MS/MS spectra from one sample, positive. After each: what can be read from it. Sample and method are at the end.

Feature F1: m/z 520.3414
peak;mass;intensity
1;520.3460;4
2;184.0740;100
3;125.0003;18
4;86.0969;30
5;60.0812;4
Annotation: Lipid: LPC 18:2 (C26H50NO7P, [M+H]+). Retention 360 s.
Peaks: 60.0812: C3H10N+; 86.0969: C5H12N+; 125.0003: C2H6O4P+; 184.0740: C5H15NO4P+; 520.3460: C26H51NO7P+ precursor

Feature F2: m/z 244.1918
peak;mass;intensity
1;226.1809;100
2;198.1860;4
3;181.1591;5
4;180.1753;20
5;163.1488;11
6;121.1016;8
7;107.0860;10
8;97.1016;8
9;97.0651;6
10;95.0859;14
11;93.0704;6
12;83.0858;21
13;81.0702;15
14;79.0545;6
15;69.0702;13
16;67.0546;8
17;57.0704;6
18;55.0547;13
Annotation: C13H26NO3+; most likely C13H25NO3 as [M+H]+. No structure assigned. Likely class: Fatty Acyls. Confidence 0.98. Retention 328 s.
Peaks: 55.0547: C4H7+; 57.0704: C4H9+; 67.0546: C5H7+; 69.0702: C5H9+; 79.0545: C6H7+; 81.0702: C6H9+; 83.0858: C6H11+; 93.0704: C7H9+; 95.0859: C7H11+; 97.0651: C6H9O+; 97.1016: C7H13+; 107.0860: C8H11+; 121.1016: C9H13+; 163.1488: C12H19+ (loss of CH7NO3); 180.1753: C12H22N+ (loss of CH2O2 + H2O); 181.1591: C12H21O+ (loss of CH5NO2); 198.1860: C12H24NO+ (loss of CH2O2); 226.1809: C13H24NO2+ (loss of H2O)
Ranked candidates for C13H25NO3 [M+H]+: 13-amino-13-oxotridecanoic acid, NC(=O)CCCCCCCCCCCC(=O)O (in silico) 0.21; other 0.79

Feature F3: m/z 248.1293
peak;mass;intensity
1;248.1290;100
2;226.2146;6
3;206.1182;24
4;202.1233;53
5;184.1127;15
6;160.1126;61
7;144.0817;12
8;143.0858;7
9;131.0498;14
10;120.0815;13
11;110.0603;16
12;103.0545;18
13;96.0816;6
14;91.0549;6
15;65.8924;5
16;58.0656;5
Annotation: C14H18NO3+; most likely C14H17NO3 as [M+H]+. No structure assigned. Likely class: Carboxylic acids and derivatives. Confidence 0.98. Retention 321 s.
Peaks: 58.0656: C3H8N+; 91.0549: C7H7+; 96.0816: C6H10N+; 103.0545: C8H7+; 110.0603: C6H8NO+; 120.0815: C8H10N+; 131.0498: C9H7O+; 143.0858: C11H11+; 144.0817: C10H10N+; 160.1126: C11H14N+ (loss of C3H4O3); 184.1127: C13H14N+ (loss of CH2O2 + H2O); 202.1233: C13H16NO+ (loss of CH2O2); 206.1182: C12H16NO2+ (loss of C2H2O); 248.1290: C14H18NO3+ precursor
Ranked candidates for C14H17NO3 [M+H]+: 2-(4-oxopent-2-en-2-ylamino)-3-phenylpropanoic acid, CC(=O)C=C(C)NC(Cc1ccccc1)C(=O)O 0.44; other 0.56

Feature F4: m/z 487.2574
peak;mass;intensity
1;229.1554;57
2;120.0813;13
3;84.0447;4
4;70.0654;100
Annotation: The ion is C25H35N4O6+. Confidence 0.99. Retention 313 s.
Peaks: 70.0654: C4H8N+; 84.0447: C4H6NO+; 120.0813: C8H10N+; 229.1554: C11H21N2O3+

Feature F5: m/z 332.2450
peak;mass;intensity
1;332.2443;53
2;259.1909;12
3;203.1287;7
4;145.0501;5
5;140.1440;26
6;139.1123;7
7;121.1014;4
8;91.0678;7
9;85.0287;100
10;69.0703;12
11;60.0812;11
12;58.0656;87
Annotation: Lipid: CAR 10:0;O (C17H33NO5, [M+H]+). The places of the oxygens and of any double bond are not determined. Retention 305 s.
Peaks: 58.0656: C3H8N+; 60.0812: C3H10N+; 69.0703: C5H9+; 85.0287: C4H5O2+; 121.1014: C9H13+; 139.1123: C9H15O+; 140.1440: C9H18N+; 145.0501: C6H9O4+; 203.1287: C10H19O4+; 259.1909: C14H27O4+ (loss of C3H7NO); 332.2443: C17H34NO5+ precursor

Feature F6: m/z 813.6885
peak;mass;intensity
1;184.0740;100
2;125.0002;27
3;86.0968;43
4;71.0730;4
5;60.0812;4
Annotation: sphingomyelin; SM 42:2;O2; C47H93N2O6P; [M+H]+. Retention 339 s.
Peaks: 60.0812: C3H10N+; 86.0968: C5H12N+; 125.0002: C2H6O4P+; 184.0740: C5H15NO4P+

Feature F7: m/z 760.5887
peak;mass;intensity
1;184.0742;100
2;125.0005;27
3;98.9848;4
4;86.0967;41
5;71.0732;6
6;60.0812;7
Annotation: Level 3: PC 34:1 | C42H82NO8P | [M+H]+. Sum composition; the individual chains are not resolved. Retention 358 s.
Peaks: 60.0812: C3H10N+; 86.0967: C5H12N+; 98.9848: H4O4P+; 125.0005: C2H6O4P+; 184.0742: C5H15NO4P+

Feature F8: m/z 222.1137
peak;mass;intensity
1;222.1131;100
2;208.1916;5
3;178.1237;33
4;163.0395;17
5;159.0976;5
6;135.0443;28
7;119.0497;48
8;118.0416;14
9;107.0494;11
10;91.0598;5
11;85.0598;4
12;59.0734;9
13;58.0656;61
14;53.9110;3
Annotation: The ion is C12H16NO3+. Confidence 1.00. Retention 326 s.
Peaks: 58.0656: C3H8N+; 107.0494: C7H7O+; 118.0416: C8H6O+•; 119.0497: C8H7O+; 135.0443: C8H7O2+ (loss of C4H9NO); 163.0395: C9H7O3+ (loss of C3H9N); 178.1237: C11H16NO+ (loss of CO2); 222.1131: C12H16NO3+ precursor

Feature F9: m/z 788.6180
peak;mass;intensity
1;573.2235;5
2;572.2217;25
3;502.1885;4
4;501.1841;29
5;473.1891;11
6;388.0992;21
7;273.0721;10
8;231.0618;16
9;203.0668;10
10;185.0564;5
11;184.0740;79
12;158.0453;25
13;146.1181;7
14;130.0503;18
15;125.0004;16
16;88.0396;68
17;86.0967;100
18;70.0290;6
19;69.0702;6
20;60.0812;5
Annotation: Fragments are those of a phosphatidylcholine. Mass fits PC 36:1, C44H86NO8P, as [M+H]+. Only the total of carbons and double bonds is known. Retention 297 s.
Peaks: 60.0812: C3H10N+; 69.0702: C5H9+; 70.0290: C3H4NO+; 86.0967: C5H12N+; 88.0396: C3H6NO2+; 125.0004: C2H6O4P+; 130.0503: C5H8NO3+; 146.1181: C7H16NO2+; 158.0453: C6H8NO4+; 184.0740: C5H15NO4P+

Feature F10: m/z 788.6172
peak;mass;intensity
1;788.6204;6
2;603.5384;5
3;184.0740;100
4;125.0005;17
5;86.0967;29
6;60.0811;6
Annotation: phosphatidylcholine; PC 36:1; C44H86NO8P; [M+H]+. Only the total of carbons and double bonds is known. Retention 327 s.
Peaks: 60.0811: C3H10N+; 86.0967: C5H12N+; 125.0005: C2H6O4P+; 184.0740: C5H15NO4P+; 603.5384: C39H71O4+; 788.6204: C44H87NO8P+ precursor

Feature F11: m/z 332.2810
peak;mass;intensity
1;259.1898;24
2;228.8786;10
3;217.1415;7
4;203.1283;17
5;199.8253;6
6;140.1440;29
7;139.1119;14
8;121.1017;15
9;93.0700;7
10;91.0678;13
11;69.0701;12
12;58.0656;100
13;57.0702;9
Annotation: The ion is C18H38NO4+. Likely class: Fatty Acyls. Confidence 1.00. Retention 330 s.
Peaks: 57.0702: C4H9+; 69.0701: C5H9+; 93.0700: C7H9+; 121.1017: C9H13+; 139.1119: C9H15O+; 203.1283: C10H19O4+

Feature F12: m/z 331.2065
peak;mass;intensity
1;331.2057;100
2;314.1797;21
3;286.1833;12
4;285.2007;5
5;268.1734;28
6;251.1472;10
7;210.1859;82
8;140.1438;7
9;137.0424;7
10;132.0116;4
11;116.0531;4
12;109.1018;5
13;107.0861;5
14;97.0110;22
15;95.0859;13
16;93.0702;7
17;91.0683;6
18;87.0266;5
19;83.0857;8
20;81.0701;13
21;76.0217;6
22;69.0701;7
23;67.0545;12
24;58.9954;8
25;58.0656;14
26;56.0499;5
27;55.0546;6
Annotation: C16H31N2O3S+; most likely C16H30N2O3S as [M+H]+. No structure assigned. Confidence 0.82. Retention 295 s.
Peaks: 55.0546: C4H7+; 56.0499: C3H6N+; 58.0656: C3H8N+; 58.9954: C2H3S+; 67.0545: C5H7+; 69.0701: C5H9+; 76.0217: C2H6NS+; 81.0701: C6H9+; 83.0857: C6H11+; 87.0266: C4H7S+; 93.0702: C7H9+; 95.0859: C7H11+; 97.0110: C5H5S+; 107.0861: C8H11+; 109.1018: C8H13+; 116.0531: C5H10NS+; 132.0116: C4H6NO2S+; 137.0424: C8H9S+; 140.1438: C9H18N+; 210.1859: C13H24NO+; 251.1472: C15H23OS+ (loss of CH8N2O2); 268.1734: C15H26NOS+ (loss of CH5NO2); 285.2007: C15H29N2OS+ (loss of CH2O2); 286.1833: C15H28NO2S+ (loss of CH3NO); 314.1797: C16H28NO3S+ (loss of NH3); 331.2057: C16H31N2O3S+ precursor

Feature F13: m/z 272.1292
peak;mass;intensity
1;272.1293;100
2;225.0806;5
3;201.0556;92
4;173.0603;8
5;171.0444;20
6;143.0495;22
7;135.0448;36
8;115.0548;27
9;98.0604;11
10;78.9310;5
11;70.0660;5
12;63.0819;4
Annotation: [M+H]+ of C16H17NO3. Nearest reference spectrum Piperyline, O=C(C=CC=Cc1ccc2c(c1)OCO2)N1CCCC1; the fit is partial, so an isomer is as likely. (Benzodioxoles). Retention 357 s.
Peaks: 98.0604: C5H8NO+; 115.0548: C9H7+; 135.0448: C8H7O2+; 143.0495: C10H7O+; 171.0444: C11H7O2+; 173.0603: C11H9O2+ (loss of C5H9NO); 201.0556: C12H9O3+ (loss of C4H9N); 272.1293: C16H18NO3+ precursor

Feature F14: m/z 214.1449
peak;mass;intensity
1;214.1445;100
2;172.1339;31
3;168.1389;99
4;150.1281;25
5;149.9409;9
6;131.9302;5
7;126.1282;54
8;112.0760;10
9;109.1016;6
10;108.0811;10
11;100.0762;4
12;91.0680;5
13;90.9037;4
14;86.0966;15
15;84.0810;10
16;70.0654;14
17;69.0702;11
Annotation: C11H20NO3+; most likely C11H19NO3 as [M+H]+. No structure assigned. Likely class: Carboxylic acids and derivatives. Confidence 0.96. Retention 319 s.
Peaks: 69.0702: C5H9+; 70.0654: C4H8N+; 84.0810: C5H10N+; 86.0966: C5H12N+; 100.0762: C5H10NO+; 108.0811: C7H10N+; 109.1016: C8H13+; 112.0760: C6H10NO+; 126.1282: C8H16N+ (loss of C3H4O3); 150.1281: C10H16N+ (loss of CH2O2 + H2O); 168.1389: C10H18NO+ (loss of CH2O2); 172.1339: C9H18NO2+ (loss of C2H2O); 214.1445: C11H20NO3+ precursor
Ranked candidates for C11H19NO3 [M+H]+: 4-methyl-2-[[(Z)-4-oxopent-2-en-2-yl]amino]pentanoic acid, CC(=O)C=C(C)NC(CC(C)C)C(=O)O 0.30; CCC(C)C(NC(C)=CC(C)=O)C(=O)O (in silico) 0.03; other 0.67

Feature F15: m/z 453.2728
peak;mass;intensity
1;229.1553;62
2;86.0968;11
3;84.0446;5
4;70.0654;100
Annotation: The ion is C22H37N4O6+. Confidence 1.00. Retention 294 s.
Peaks: 70.0654: C4H8N+; 84.0446: C4H6NO+; 86.0968: C5H12N+; 229.1553: C11H21N2O3+

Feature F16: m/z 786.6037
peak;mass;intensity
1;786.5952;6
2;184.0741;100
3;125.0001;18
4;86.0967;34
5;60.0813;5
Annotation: PC 36:2, C44H84NO8P, [M+H]+; phosphatidylcholine by its class-specific fragments. Sum composition; the individual chains are not resolved. Retention 364 s.
Peaks: 60.0813: C3H10N+; 86.0967: C5H12N+; 125.0001: C2H6O4P+; 184.0741: C5H15NO4P+; 786.5952: C44H85NO8P+ precursor

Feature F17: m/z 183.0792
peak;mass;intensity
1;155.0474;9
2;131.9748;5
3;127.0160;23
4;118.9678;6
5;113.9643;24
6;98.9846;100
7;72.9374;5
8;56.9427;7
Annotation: C6H15O4P, seen as [M+H]+; assigned to Triethyl phosphate, CCOP(=O)(OCC)OCC. Likely class: Organic phosphoric acids and derivatives. Confidence 0.96. Retention 292 s.
Peaks: 98.9846: H4O4P+ (loss of C6H12); 127.0160: C2H8O4P+ (loss of C4H8); 155.0474: C4H12O4P+ (loss of C2H4)
Ranked candidates for C6H15O4P [M+H]+: Triethyl phosphate, CCOP(=O)(OCC)OCC 0.96; other 0.04

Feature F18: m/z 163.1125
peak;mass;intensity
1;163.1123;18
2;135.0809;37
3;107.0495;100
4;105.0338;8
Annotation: The ion is C11H15O+. Confidence 1.00. Retention 348 s.
Peaks: 105.0338: C7H5O+ (loss of C4H10); 107.0495: C7H7O+ (loss of C4H8); 135.0809: C9H11O+ (loss of C2H4); 163.1123: C11H15O+ precursor
Ranked candidates for C11H16O2 [M+H-H2O]+: 1-(4-ethoxyphenyl)propan-1-ol, CCOc1ccc(C(O)CC)cc1 0.18; other 0.82

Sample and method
Organism or sample type: Homo sapiens
Acquired on: Q Exactive
Treatment: before Trikafta
Clinical group: cystic fibrosis
Title: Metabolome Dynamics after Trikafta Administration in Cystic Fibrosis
